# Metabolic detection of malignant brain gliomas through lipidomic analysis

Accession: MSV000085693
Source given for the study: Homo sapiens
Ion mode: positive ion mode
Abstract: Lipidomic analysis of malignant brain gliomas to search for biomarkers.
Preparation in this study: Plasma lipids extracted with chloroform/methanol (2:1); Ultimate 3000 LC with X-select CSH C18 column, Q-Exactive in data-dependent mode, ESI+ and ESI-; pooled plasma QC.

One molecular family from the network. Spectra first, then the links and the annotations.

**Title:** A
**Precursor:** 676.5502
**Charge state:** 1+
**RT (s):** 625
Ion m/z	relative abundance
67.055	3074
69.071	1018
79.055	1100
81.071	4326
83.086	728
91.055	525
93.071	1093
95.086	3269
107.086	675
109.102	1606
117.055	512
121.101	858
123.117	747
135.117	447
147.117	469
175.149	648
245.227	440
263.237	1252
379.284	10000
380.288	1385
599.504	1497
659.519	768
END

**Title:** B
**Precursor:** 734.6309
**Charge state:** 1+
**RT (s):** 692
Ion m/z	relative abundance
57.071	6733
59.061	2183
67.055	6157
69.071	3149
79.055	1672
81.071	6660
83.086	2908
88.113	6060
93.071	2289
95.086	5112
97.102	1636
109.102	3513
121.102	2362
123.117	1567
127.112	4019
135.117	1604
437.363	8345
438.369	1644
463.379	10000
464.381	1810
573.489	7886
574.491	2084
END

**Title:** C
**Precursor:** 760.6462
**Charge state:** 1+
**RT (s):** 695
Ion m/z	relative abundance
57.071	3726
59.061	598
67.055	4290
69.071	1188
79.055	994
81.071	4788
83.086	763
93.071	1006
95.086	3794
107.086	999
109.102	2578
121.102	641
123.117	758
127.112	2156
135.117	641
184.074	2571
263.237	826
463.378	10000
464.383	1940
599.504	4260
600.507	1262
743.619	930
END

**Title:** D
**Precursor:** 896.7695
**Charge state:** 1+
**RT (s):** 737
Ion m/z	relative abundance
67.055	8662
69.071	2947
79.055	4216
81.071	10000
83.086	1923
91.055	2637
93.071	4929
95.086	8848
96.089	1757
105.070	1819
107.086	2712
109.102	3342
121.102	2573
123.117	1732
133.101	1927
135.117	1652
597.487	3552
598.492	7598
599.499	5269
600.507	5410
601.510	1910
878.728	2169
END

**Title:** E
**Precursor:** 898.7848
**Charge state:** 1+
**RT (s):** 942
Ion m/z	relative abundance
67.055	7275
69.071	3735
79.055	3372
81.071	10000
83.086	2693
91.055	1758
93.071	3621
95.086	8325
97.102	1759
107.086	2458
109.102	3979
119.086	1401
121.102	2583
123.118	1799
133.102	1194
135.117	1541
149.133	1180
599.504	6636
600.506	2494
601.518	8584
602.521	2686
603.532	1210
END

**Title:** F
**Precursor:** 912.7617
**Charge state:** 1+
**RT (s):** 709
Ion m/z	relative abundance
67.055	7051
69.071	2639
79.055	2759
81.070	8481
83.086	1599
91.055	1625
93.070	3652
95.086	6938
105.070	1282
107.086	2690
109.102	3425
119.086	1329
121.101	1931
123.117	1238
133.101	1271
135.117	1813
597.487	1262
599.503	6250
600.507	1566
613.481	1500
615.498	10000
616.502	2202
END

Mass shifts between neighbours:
A to E: +222.235, +C16H30
A to C: +84.096, +C6H12
E to F: +13.977, +O -H2
D to E: +2.015, +H2
B to C: +26.015, +C2H2

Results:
A: Ion formula probably C41H74NO6+.
E: triacylglycerol; TG 54:5; C57H100O6; [M+NH4]+.
C: [M+NH4]+ of TG 44:4, C47H82O6 (rule-based lipid annotation). Sum composition; the individual chains are not resolved.
F: Ion formula probably C57H102NO7+.
D: Ion formula probably C57H102NO6+.
B: Ion formula C45H84NO6+; adduct and structure open. Likely class: Glycerolipids.
